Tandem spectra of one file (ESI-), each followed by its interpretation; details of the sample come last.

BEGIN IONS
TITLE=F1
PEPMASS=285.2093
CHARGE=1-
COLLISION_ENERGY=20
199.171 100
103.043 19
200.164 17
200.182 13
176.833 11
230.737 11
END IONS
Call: C16H29O4-; most likely C16H30O4 as [M-H]-. No structure assigned. Class: Fatty Acyls. Elutes at 123 s.
Peak formulas, by exact mass: 199.171: C12H23O2-
Possible structures for C16H30O4 [M-H]- (probability): 0.11 2-dodecanoyloxybutanoic acid, CCCCCCCCCCCC(=O)OC(CC)C(=O)O | 0.07 4-dodecanoyloxybutanoic acid, CCCCCCCCCCCC(=O)OCCCC(=O)O | 0.82 none of these

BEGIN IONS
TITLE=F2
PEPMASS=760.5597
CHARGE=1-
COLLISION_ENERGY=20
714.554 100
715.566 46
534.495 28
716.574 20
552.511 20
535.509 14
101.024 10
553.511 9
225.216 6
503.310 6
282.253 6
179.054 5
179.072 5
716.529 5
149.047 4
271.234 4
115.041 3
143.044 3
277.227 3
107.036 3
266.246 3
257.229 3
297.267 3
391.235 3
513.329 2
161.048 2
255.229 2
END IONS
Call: The ion is C41H78NO11-. Class: Sphingolipids. Elutes at 233 s.
Peak formulas, by exact mass: 716.574: C40H78NO9- | 716.529: C39H74NO10- | 714.554: C40H76NO9- | 552.511: C38H66NO- | 535.509: C35H67O3- | 179.072: C10H11O3- | 179.054: C6H11O6- | 101.024: C4H5O3-

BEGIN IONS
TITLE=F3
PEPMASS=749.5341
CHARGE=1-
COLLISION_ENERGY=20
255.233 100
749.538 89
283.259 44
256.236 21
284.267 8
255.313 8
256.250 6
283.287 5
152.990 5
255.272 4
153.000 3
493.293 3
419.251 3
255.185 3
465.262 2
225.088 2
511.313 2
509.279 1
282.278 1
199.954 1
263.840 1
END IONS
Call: PG 34:0, C40H79O10P, [M-H]- (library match). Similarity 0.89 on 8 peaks. Elutes at 258 s.
Peak formulas, by exact mass: 749.538: precursor | 493.293: C24H46O8P- | 255.233: C16H31O2-

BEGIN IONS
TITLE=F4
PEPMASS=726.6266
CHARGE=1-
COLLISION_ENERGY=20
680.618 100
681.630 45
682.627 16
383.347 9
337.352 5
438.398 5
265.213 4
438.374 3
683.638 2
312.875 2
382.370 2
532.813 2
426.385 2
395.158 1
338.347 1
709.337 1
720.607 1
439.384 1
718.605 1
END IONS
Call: C42H83NO5, seen as [M+HCOO]-: Cer 42:1;O4. Only the total of carbons and double bonds is known. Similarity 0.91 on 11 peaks. Elutes at 340 s.
Peak formulas, by exact mass: 680.618: C42H82NO5- | 438.398: C27H52NO3- | 382.370: C24H48NO2-

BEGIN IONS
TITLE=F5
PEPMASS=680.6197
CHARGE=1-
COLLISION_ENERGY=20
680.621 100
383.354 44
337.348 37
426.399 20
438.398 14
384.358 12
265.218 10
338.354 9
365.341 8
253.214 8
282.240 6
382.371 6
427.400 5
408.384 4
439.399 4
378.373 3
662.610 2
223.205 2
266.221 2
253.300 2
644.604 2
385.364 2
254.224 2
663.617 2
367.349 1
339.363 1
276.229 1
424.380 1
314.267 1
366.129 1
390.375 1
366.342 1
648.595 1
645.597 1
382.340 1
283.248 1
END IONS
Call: The ion is C42H82NO5-. Class: Sphingolipids. Elutes at 341 s.
Peak formulas, by exact mass: 680.621: precursor | 662.610: C42H80NO4- | 438.398: C27H52NO3- | 426.399: C26H52NO3- | 408.384: C26H50NO2- | 383.354: C24H47O3- | 382.371: C24H48NO2- | 378.373: C25H48NO- | 365.341: C24H45O2- | 337.348: C23H45O- | 265.218: C17H29O2- | 223.205: C15H27O-

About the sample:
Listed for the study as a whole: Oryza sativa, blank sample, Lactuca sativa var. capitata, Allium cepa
Acquired on: Waters Xevo G2 Q-Tof
Run details: growth med: soil (promix and vermiculite); organism: Lactuca sativa var. capitata; tissue: leaf, stem
Project: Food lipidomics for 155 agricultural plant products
